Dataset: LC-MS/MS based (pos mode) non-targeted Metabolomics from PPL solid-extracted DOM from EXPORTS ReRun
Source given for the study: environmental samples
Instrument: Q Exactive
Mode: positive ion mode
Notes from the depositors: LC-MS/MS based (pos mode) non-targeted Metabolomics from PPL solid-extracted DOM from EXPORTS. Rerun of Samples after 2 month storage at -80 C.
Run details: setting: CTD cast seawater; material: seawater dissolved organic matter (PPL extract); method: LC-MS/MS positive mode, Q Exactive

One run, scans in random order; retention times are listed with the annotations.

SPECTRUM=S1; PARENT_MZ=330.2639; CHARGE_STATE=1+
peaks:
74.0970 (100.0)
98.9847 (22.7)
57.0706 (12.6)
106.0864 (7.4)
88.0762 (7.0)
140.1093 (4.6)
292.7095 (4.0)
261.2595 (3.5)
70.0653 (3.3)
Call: The ion is C18H36NO4+. Confidence 0.97. Retention time: 549 s.
Annotated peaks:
- m/z 57.0706 C4H9+
- m/z 74.0970 C4H12N+
- m/z 88.0762 C4H10NO+
- m/z 106.0864 C4H12NO2+

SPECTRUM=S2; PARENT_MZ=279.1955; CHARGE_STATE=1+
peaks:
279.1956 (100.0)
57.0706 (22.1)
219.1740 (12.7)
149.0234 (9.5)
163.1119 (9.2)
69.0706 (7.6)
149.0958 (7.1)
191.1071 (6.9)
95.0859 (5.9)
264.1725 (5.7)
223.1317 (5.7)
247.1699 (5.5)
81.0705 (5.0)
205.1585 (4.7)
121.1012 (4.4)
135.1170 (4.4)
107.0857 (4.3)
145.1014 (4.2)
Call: The ion is C17H27O3+. Confidence 0.99. Retention time: 588 s.
Annotated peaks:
- m/z 57.0706 C4H9+
- m/z 69.0706 C5H9+
- m/z 81.0705 C6H9+
- m/z 95.0859 C7H11+
- m/z 107.0857 C8H11+
- m/z 121.1012 C9H13+
- m/z 135.1170 C10H15+
- m/z 145.1014 C11H13+
- m/z 149.0958 C10H13O+
- m/z 163.1119 C11H15O+
- m/z 191.1071 C12H15O2+ (C5H12O lost)
- m/z 205.1585 C14H21O+ (C3H6O2 lost)
- m/z 247.1699 C16H23O2+ (CH4O lost)
- m/z 264.1725 C16H24O3+•
- m/z 279.1956 C17H27O3+ precursor

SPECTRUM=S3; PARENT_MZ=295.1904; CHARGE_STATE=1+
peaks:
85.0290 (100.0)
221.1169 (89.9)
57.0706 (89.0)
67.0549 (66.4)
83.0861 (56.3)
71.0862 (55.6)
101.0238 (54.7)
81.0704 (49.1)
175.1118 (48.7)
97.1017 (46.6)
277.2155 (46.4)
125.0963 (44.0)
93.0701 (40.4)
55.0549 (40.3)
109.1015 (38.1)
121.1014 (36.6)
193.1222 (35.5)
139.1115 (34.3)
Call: The ion is C17H27O4+. Confidence 1.00. Retention time: 549 s.
Annotated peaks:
- m/z 55.0549 C4H7+
- m/z 57.0706 C4H9+
- m/z 67.0549 C5H7+
- m/z 71.0862 C5H11+
- m/z 81.0704 C6H9+
- m/z 83.0861 C6H11+
- m/z 85.0290 C4H5O2+
- m/z 93.0701 C7H9+
- m/z 97.1017 C7H13+
- m/z 101.0238 C4H5O3+
- m/z 109.1015 C8H13+
- m/z 121.1014 C9H13+
- m/z 125.0963 C8H13O+
- m/z 139.1115 C9H15O+
- m/z 175.1118 C12H15O+
- m/z 193.1222 C12H17O2+

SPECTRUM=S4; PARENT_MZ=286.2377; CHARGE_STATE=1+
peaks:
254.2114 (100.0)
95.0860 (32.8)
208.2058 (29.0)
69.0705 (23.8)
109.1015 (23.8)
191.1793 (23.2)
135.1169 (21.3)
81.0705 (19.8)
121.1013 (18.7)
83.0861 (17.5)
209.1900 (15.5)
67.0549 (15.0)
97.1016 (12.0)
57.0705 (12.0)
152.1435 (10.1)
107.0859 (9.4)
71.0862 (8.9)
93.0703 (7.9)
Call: Likely formula C16H31NO3 ([M+H]+, ion C16H32NO3+). Confidence 0.97. Retention time: 577 s.
Annotated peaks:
- m/z 57.0705 C4H9+
- m/z 67.0549 C5H7+
- m/z 69.0705 C5H9+
- m/z 71.0862 C5H11+
- m/z 81.0705 C6H9+
- m/z 83.0861 C6H11+
- m/z 93.0703 C7H9+
- m/z 95.0860 C7H11+
- m/z 97.1016 C7H13+
- m/z 107.0859 C8H11+
- m/z 109.1015 C8H13+
- m/z 121.1013 C9H13+
- m/z 135.1169 C10H15+
- m/z 152.1435 C10H18N+
- m/z 191.1793 C14H23+ (C2H9NO3 lost)
- m/z 208.2058 C14H26N+ (C2H6O3 lost)
- m/z 209.1900 C14H25O+ (C2H7NO2 lost)
- m/z 254.2114 C15H28NO2+ (CH4O lost)

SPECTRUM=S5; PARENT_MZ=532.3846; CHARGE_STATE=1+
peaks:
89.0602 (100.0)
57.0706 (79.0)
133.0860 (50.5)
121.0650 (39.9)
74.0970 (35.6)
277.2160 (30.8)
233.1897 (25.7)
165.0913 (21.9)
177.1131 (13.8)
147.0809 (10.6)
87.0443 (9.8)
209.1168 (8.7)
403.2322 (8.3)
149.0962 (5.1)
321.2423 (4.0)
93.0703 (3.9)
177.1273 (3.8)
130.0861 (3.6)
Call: The ion is C28H54NO8+. Confidence 1.00. Retention time: 601 s.
Annotated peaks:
- m/z 57.0706 C4H9+
- m/z 87.0443 C4H7O2+
- m/z 121.0650 C8H9O+
- m/z 147.0809 C10H11O+
- m/z 149.0962 C10H13O+
- m/z 165.0913 C10H13O2+

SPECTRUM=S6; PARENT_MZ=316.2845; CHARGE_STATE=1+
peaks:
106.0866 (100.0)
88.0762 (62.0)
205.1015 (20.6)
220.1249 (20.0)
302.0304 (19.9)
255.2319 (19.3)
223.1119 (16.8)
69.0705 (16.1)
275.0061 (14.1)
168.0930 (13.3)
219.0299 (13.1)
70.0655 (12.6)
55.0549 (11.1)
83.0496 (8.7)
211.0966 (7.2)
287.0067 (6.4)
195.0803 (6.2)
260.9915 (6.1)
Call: Likely formula C18H37NO3 ([M+H]+, ion C18H38NO3+). Confidence 0.98. Retention time: 599 s.
Annotated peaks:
- m/z 55.0549 C4H7+
- m/z 69.0705 C5H9+
- m/z 70.0655 C4H8N+
- m/z 83.0496 C5H7O+
- m/z 88.0762 C4H10NO+
- m/z 106.0866 C4H12NO2+
- m/z 255.2319 C16H31O2+ (C2H7NO lost)

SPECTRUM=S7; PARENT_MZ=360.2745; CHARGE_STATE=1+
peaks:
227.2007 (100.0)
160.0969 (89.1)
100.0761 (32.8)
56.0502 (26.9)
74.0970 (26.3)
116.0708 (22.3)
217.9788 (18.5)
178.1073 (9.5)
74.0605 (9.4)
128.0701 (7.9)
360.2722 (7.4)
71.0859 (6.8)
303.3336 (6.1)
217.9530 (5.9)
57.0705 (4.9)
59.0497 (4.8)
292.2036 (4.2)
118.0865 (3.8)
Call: Likely formula C19H37NO5 ([M+H]+, ion C19H38NO5+). Confidence 0.95. Retention time: 532 s.
Annotated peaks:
- m/z 56.0502 C3H6N+
- m/z 57.0705 C4H9+
- m/z 59.0497 C3H7O+
- m/z 71.0859 C5H11+
- m/z 74.0605 C3H8NO+
- m/z 74.0970 C4H12N+
- m/z 100.0761 C5H10NO+
- m/z 116.0708 C5H10NO2+
- m/z 128.0701 C6H10NO2+
- m/z 160.0969 C7H14NO3+
- m/z 178.1073 C7H16NO4+
- m/z 227.2007 C14H27O2+
- m/z 360.2722 C19H38NO5+ precursor

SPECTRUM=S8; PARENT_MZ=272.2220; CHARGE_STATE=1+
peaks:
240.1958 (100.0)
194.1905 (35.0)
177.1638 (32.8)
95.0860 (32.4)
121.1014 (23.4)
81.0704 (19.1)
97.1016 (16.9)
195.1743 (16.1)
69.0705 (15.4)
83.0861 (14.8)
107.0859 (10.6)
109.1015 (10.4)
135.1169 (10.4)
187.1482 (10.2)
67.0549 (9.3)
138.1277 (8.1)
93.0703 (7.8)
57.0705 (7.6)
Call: Likely formula C15H29NO3 ([M+H]+, ion C15H30NO3+). Confidence 0.98. Retention time: 552 s.
Annotated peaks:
- m/z 57.0705 C4H9+
- m/z 67.0549 C5H7+
- m/z 69.0705 C5H9+
- m/z 81.0704 C6H9+
- m/z 83.0861 C6H11+
- m/z 93.0703 C7H9+
- m/z 95.0860 C7H11+
- m/z 97.1016 C7H13+
- m/z 107.0859 C8H11+
- m/z 109.1015 C8H13+
- m/z 121.1014 C9H13+
- m/z 135.1169 C10H15+
- m/z 138.1277 C9H16N+
- m/z 177.1638 C13H21+ (C2H9NO3 lost)
- m/z 187.1482 C14H19+ (CH11NO3 lost)
- m/z 194.1905 C13H24N+ (C2H6O3 lost)
- m/z 195.1743 C13H23O+ (C2H7NO2 lost)
- m/z 240.1958 C14H26NO2+ (CH4O lost)

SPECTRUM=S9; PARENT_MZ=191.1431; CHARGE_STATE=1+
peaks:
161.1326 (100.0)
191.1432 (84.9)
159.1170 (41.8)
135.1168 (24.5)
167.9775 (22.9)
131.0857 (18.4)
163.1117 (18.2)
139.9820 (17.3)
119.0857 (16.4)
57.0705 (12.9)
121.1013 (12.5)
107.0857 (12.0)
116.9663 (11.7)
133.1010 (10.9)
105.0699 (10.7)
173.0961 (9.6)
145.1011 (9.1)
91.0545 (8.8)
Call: The ion is C13H19O+. May be an in-source fragment. Confidence 1.00. Retention time: 542 s.
Annotated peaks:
- m/z 57.0705 C4H9+
- m/z 91.0545 C7H7+
- m/z 105.0699 C8H9+ (C5H10O lost)
- m/z 107.0857 C8H11+ (C5H8O lost)
- m/z 119.0857 C9H11+ (C4H8O lost)
- m/z 121.1013 C9H13+ (C4H6O lost)
- m/z 131.0857 C10H11+ (C3H8O lost)
- m/z 133.1010 C10H13+ (C3H6O lost)
- m/z 135.1168 C10H15+ (C3H4O lost)
- m/z 145.1011 C11H13+ (C2H6O lost)
- m/z 159.1170 C12H15+ (CH4O lost)
- m/z 161.1326 C12H17+ (CH2O lost)
- m/z 163.1117 C11H15O+ (C2H4 lost)
- m/z 191.1432 C13H19O+ precursor

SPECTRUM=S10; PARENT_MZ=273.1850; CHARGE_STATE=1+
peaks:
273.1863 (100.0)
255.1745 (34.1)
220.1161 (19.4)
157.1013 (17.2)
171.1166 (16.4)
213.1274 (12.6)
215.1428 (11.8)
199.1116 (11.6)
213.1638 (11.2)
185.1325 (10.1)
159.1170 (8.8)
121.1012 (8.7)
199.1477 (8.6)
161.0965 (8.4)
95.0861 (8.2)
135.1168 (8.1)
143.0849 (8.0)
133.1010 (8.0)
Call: The ion is C18H25O2+. Confidence 0.99. Retention time: 558 s.
Annotated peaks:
- m/z 95.0861 C7H11+
- m/z 121.1012 C9H13+
- m/z 133.1010 C10H13+
- m/z 135.1168 C10H15+
- m/z 157.1013 C12H13+
- m/z 159.1170 C12H15+
- m/z 161.0965 C11H13O+
- m/z 171.1166 C13H15+
- m/z 185.1325 C14H17+ (C4H8O2 lost)
- m/z 199.1116 C14H15O+ (C4H10O lost)
- m/z 213.1274 C15H17O+ (C3H8O lost)
- m/z 213.1638 C16H21+ (C2H4O2 lost)
- m/z 215.1428 C15H19O+ (C3H6O lost)
- m/z 255.1745 C18H23O+ (H2O lost)
- m/z 273.1863 C18H25O2+ precursor

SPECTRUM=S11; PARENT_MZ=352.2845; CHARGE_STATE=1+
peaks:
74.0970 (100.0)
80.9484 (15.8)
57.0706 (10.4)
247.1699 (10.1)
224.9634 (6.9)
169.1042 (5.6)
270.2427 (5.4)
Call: The ion is C21H38NO3+. Confidence 0.99. Retention time: 600 s.
Annotated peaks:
- m/z 57.0706 C4H9+
- m/z 270.2427 C16H32NO2+ (C5H6O lost)

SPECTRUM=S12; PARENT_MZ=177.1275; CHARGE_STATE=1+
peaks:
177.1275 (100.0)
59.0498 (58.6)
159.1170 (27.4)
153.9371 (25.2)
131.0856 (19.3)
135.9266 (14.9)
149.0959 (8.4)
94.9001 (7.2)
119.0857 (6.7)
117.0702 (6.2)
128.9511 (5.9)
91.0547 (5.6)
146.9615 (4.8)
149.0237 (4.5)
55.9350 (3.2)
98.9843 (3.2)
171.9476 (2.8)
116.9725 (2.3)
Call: The ion is C12H17O+. Confidence 1.00. Retention time: 542 s.
Annotated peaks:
- m/z 59.0498 C3H7O+
- m/z 91.0547 C7H7+ (C5H10O lost)
- m/z 117.0702 C9H9+ (C3H8O lost)
- m/z 119.0857 C9H11+ (C3H6O lost)
- m/z 131.0856 C10H11+ (C2H6O lost)
- m/z 149.0959 C10H13O+ (C2H4 lost)
- m/z 159.1170 C12H15+ (H2O lost)
- m/z 177.1275 C12H17O+ precursor

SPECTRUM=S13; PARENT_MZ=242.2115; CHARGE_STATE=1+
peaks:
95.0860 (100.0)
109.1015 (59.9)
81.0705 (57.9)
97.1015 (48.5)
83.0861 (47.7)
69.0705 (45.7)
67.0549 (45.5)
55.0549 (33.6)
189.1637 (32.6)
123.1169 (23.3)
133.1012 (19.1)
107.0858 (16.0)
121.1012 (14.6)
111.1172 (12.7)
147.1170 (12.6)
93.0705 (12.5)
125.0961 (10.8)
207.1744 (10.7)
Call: The ion is C14H28NO2+. Confidence 0.99. Retention time: 563 s.
Annotated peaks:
- m/z 55.0549 C4H7+
- m/z 67.0549 C5H7+
- m/z 69.0705 C5H9+
- m/z 81.0705 C6H9+
- m/z 83.0861 C6H11+
- m/z 93.0705 C7H9+
- m/z 95.0860 C7H11+
- m/z 97.1015 C7H13+
- m/z 107.0858 C8H11+
- m/z 109.1015 C8H13+
- m/z 111.1172 C8H15+
- m/z 121.1012 C9H13+
- m/z 123.1169 C9H15+
- m/z 125.0961 C8H13O+
- m/z 133.1012 C10H13+
- m/z 147.1170 C11H15+ (C3H13NO2 lost)
- m/z 189.1637 C14H21+ (2 H2O + NH3 lost)
- m/z 207.1744 C14H23O+ (H2O + NH3 lost)

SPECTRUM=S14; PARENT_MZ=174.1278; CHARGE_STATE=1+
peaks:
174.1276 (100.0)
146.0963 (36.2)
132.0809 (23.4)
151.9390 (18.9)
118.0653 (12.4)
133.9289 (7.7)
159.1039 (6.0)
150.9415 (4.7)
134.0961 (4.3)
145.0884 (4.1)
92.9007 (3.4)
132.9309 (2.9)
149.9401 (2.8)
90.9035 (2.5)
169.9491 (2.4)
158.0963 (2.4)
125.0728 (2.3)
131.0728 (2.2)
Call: The ion is C12H16N+. Confidence 1.00. Retention time: 593 s.
Candidates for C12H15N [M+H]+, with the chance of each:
- 2,2,4-Trimethyl-1,2-dihydroquinoline, CC1=CC(C)(C)Nc2ccccc21 0.27
- 4,4-dimethyl-2-methylidene-1,3-dihydroquinoline, C=C1CC(C)(C)c2ccccc2N1 0.17
- none of these 0.56
Annotated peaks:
- m/z 118.0653 C8H8N+ (C4H8 lost)
- m/z 132.0809 C9H10N+ (C3H6 lost)
- m/z 134.0961 C9H12N+ (C3H4 lost)
- m/z 145.0884 C10H11N+•
- m/z 146.0963 C10H12N+ (C2H4 lost)
- m/z 158.0963 C11H12N+ (CH4 lost)
- m/z 159.1039 C11H13N+•
- m/z 174.1276 C12H16N+ precursor

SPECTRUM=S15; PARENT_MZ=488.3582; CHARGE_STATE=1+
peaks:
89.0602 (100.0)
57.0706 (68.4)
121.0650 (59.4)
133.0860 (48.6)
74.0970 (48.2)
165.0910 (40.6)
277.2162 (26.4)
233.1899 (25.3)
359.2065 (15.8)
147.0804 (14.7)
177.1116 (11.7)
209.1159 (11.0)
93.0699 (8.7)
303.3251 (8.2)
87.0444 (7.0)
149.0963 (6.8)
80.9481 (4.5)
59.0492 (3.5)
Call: The ion is C26H50NO7+. Confidence 1.00. Retention time: 603 s.
Annotated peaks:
- m/z 57.0706 C4H9+
- m/z 87.0444 C4H7O2+
- m/z 93.0699 C7H9+
- m/z 121.0650 C8H9O+
- m/z 147.0804 C10H11O+
- m/z 149.0963 C10H13O+
- m/z 165.0910 C10H13O2+
- m/z 233.1899 C16H25O+

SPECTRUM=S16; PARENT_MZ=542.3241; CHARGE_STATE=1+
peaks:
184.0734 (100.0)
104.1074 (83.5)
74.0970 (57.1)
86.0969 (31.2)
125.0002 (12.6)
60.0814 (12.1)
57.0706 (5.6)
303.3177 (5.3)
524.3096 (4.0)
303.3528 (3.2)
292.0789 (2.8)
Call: Fragments are those of a lysophosphatidylcholine. Mass fits LPC 20:5, C28H48NO7P, as [M+H]+. Retention time: 560 s.
Annotated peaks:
- m/z 57.0706 C4H9+
- m/z 60.0814 C3H10N+
- m/z 74.0970 C4H12N+
- m/z 86.0969 C5H12N+
- m/z 104.1074 C5H14NO+
- m/z 125.0002 C2H6O4P+
- m/z 184.0734 C5H15NO4P+

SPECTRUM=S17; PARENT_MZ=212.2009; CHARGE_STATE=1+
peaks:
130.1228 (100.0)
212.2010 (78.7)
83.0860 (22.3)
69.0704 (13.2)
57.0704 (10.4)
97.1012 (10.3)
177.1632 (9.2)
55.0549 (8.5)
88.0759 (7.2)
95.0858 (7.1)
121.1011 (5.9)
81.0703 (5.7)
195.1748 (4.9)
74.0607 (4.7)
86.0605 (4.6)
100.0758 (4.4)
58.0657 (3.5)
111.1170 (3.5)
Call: The ion is C13H26NO+. Confidence 1.00. Retention time: 552 s.
Annotated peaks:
- m/z 55.0549 C4H7+
- m/z 57.0704 C4H9+
- m/z 69.0704 C5H9+
- m/z 74.0607 C3H8NO+
- m/z 81.0703 C6H9+
- m/z 83.0860 C6H11+
- m/z 86.0605 C4H8NO+
- m/z 88.0759 C4H10NO+
- m/z 95.0858 C7H11+
- m/z 97.1012 C7H13+
- m/z 100.0758 C5H10NO+
- m/z 130.1228 C7H16NO+ (C6H10 lost)
- m/z 195.1748 C13H23O+ (NH3 lost)
- m/z 212.2010 C13H26NO+ precursor

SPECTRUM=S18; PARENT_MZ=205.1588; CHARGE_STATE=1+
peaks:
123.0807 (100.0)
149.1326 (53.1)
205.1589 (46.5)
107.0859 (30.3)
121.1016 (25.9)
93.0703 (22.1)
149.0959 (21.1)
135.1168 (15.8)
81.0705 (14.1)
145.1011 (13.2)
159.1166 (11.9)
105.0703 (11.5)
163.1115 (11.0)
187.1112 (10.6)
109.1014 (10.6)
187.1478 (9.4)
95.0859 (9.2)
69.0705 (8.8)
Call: The ion is C14H21O+. Confidence 1.00. Retention time: 555 s.
Annotated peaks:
- m/z 69.0705 C5H9+
- m/z 81.0705 C6H9+
- m/z 93.0703 C7H9+
- m/z 95.0859 C7H11+
- m/z 105.0703 C8H9+
- m/z 107.0859 C8H11+ (C6H10O lost)
- m/z 109.1014 C8H13+ (C6H8O lost)
- m/z 121.1016 C9H13+ (C5H8O lost)
- m/z 123.0807 C8H11O+ (C6H10 lost)
- m/z 135.1168 C10H15+ (C4H6O lost)
- m/z 145.1011 C11H13+ (C3H8O lost)
- m/z 149.0959 C10H13O+ (C4H8 lost)
- m/z 149.1326 C11H17+ (C3H4O lost)
- m/z 159.1166 C12H15+ (C2H6O lost)
- m/z 163.1115 C11H15O+ (C3H6 lost)
- m/z 187.1478 C14H19+ (H2O lost)
- m/z 205.1589 C14H21O+ precursor

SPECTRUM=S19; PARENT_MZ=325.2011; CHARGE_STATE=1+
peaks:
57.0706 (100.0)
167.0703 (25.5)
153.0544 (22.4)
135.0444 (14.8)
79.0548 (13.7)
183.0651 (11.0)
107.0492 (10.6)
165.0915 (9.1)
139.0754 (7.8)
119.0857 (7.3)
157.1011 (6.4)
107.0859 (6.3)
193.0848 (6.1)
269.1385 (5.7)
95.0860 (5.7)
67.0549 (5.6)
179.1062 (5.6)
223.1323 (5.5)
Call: The ion is C18H29O5+. Confidence 0.96. Retention time: 570 s.
Annotated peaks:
- m/z 57.0706 C4H9+
- m/z 67.0549 C5H7+
- m/z 79.0548 C6H7+
- m/z 95.0860 C7H11+
- m/z 107.0492 C7H7O+
- m/z 107.0859 C8H11+
- m/z 119.0857 C9H11+
- m/z 135.0444 C8H7O2+
- m/z 139.0754 C8H11O2+
- m/z 153.0544 C8H9O3+
- m/z 157.1011 C12H13+
- m/z 165.0915 C10H13O2+
- m/z 167.0703 C9H11O3+
- m/z 183.0651 C9H11O4+
- m/z 269.1385 C14H21O5+ (C4H8 lost)

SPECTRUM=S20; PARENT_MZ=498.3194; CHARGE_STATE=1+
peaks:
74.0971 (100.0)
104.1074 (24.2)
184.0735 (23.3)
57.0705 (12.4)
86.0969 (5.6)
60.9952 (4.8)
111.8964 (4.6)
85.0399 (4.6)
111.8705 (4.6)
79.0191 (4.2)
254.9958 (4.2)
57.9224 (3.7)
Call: The ion is C23H49NO8P+. Confidence 0.98. Retention time: 529 s.
Annotated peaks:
- m/z 57.0705 C4H9+
- m/z 74.0971 C4H12N+
- m/z 79.0191 C5H3O+
- m/z 86.0969 C5H12N+
- m/z 104.1074 C5H14NO+
- m/z 184.0735 C5H15NO4P+

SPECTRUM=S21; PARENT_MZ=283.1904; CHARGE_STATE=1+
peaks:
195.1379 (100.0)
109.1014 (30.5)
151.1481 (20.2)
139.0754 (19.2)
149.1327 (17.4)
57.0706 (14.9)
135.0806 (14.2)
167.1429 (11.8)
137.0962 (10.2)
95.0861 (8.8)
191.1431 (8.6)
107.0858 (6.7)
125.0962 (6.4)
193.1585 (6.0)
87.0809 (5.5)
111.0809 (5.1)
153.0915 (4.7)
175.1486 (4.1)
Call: Likely formula C16H26O4 ([M+H]+, ion C16H27O4+). Confidence 0.95. Retention time: 583 s.
Annotated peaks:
- m/z 57.0706 C4H9+
- m/z 87.0809 C5H11O+
- m/z 95.0861 C7H11+
- m/z 107.0858 C8H11+
- m/z 109.1014 C8H13+
- m/z 111.0809 C7H11O+
- m/z 125.0962 C8H13O+
- m/z 135.0806 C9H11O+
- m/z 137.0962 C9H13O+
- m/z 139.0754 C8H11O2+
- m/z 149.1327 C11H17+
- m/z 151.1481 C11H19+
- m/z 153.0915 C9H13O2+
- m/z 167.1429 C11H19O+
- m/z 175.1486 C13H19+
- m/z 191.1431 C13H19O+ (C3H8O3 lost)
- m/z 193.1585 C13H21O+ (C3H6O3 lost)
- m/z 195.1379 C12H19O2+ (C4H8O2 lost)

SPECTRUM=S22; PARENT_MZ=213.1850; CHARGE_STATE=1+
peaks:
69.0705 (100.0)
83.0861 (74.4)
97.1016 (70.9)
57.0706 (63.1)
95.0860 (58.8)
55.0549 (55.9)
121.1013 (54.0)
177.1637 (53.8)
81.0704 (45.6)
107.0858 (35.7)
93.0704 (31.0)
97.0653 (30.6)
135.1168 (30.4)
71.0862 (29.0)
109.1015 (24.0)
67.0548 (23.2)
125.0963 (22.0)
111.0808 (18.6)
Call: The ion is C13H25O2+. Confidence 1.00. Retention time: 586 s.
Candidates, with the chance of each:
- 13-Hydroxytridecanoic acid, O=C(O)CCCCCCCCCCCCO as [M+H-H2O]+ 0.04
- delta-Tridecalactone, CCCCCCCCC1CCCC(=O)O1 as [M+H]+ 0.04
- 8-hydroxytridecanoic acid, CCCCCC(O)CCCCCCC(=O)O as [M+H-H2O]+ 0.03
- none of these 0.89
Annotated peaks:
- m/z 55.0549 C4H7+
- m/z 57.0706 C4H9+
- m/z 67.0548 C5H7+
- m/z 69.0705 C5H9+
- m/z 71.0862 C5H11+
- m/z 81.0704 C6H9+
- m/z 83.0861 C6H11+
- m/z 93.0704 C7H9+
- m/z 95.0860 C7H11+
- m/z 97.0653 C6H9O+
- m/z 97.1016 C7H13+
- m/z 107.0858 C8H11+
- m/z 109.1015 C8H13+
- m/z 111.0808 C7H11O+
- m/z 125.0963 C8H13O+ (C5H12O lost)
- m/z 135.1168 C10H15+ (C3H10O2 lost)
- m/z 177.1637 C13H21+ (2 H2O lost)

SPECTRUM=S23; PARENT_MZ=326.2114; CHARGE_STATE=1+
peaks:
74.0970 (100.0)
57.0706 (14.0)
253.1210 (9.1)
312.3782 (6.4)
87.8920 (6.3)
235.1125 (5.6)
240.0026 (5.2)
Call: The ion is C21H28NO2+. Confidence 0.99. Retention time: 564 s.
Annotated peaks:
- m/z 57.0706 C4H9+
- m/z 74.0970 C4H12N+

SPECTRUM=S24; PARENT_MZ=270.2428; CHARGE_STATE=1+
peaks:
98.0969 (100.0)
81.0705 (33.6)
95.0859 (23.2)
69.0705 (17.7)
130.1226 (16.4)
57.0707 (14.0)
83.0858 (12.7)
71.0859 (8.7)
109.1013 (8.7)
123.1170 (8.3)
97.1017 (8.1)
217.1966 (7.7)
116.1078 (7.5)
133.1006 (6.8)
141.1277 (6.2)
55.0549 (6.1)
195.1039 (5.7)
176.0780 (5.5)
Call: The ion is C16H32NO2+. Confidence 0.99. Retention time: 578 s.
Annotated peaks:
- m/z 55.0549 C4H7+
- m/z 57.0707 C4H9+
- m/z 69.0705 C5H9+
- m/z 71.0859 C5H11+
- m/z 81.0705 C6H9+
- m/z 83.0858 C6H11+
- m/z 95.0859 C7H11+
- m/z 97.1017 C7H13+
- m/z 98.0969 C6H12N+
- m/z 109.1013 C8H13+
- m/z 116.1078 C6H14NO+
- m/z 123.1170 C9H15+
- m/z 130.1226 C7H16NO+
- m/z 133.1006 C10H13+
- m/z 141.1277 C9H17O+
- m/z 217.1966 C16H25+ (2 H2O + NH3 lost)

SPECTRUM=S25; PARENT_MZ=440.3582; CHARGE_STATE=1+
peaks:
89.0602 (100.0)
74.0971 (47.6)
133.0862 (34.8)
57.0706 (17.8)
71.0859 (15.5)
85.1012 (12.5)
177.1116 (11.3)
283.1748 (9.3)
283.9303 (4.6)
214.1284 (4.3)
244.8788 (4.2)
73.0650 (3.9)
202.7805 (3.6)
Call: The ion is C22H50NO7+. Confidence 1.00. Retention time: 594 s.
Annotated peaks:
- m/z 57.0706 C4H9+
- m/z 71.0859 C5H11+
- m/z 85.1012 C6H13+
- m/z 89.0602 C4H9O2+
- m/z 133.0862 C6H13O3+

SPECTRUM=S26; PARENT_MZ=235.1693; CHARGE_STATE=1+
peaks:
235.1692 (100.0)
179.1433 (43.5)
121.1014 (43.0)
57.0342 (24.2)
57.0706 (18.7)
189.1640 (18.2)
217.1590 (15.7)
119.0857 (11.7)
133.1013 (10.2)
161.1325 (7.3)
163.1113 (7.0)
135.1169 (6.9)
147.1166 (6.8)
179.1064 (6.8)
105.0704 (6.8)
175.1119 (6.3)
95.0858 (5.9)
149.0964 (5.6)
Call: The ion is C15H23O2+. Confidence 1.00. Retention time: 531 s.
Annotated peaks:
- m/z 57.0342 C3H5O+
- m/z 57.0706 C4H9+
- m/z 95.0858 C7H11+
- m/z 105.0704 C8H9+
- m/z 119.0857 C9H11+
- m/z 121.1014 C9H13+
- m/z 133.1013 C10H13+
- m/z 135.1169 C10H15+
- m/z 147.1166 C11H15+ (C4H8O2 lost)
- m/z 149.0964 C10H13O+ (C5H10O lost)
- m/z 161.1325 C12H17+ (C3H6O2 lost)
- m/z 175.1119 C12H15O+ (C3H8O lost)
- m/z 179.1064 C11H15O2+ (C4H8 lost)
- m/z 179.1433 C12H19O+ (C3H4O lost)
- m/z 189.1640 C14H21+ (CH2O2 lost)
- m/z 217.1590 C15H21O+ (H2O lost)
- m/z 235.1692 C15H23O2+ precursor

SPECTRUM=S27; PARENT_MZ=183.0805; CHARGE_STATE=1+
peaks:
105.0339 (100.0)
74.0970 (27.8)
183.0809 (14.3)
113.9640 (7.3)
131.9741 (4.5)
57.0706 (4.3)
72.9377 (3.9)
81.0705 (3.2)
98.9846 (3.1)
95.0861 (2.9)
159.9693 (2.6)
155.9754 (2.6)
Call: Best structure, with high confidence: Benzophenone, O=C(c1ccccc1)c1ccccc1 (C13H10O, [M+H]+). Confidence 0.96. Retention time: 546 s.
Candidates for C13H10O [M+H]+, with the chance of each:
- Benzophenone, O=C(c1ccccc1)c1ccccc1 0.96
- none of these 0.04
Annotated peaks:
- m/z 105.0339 C7H5O+ benzoyl
- m/z 183.0809 C13H11O+ precursor
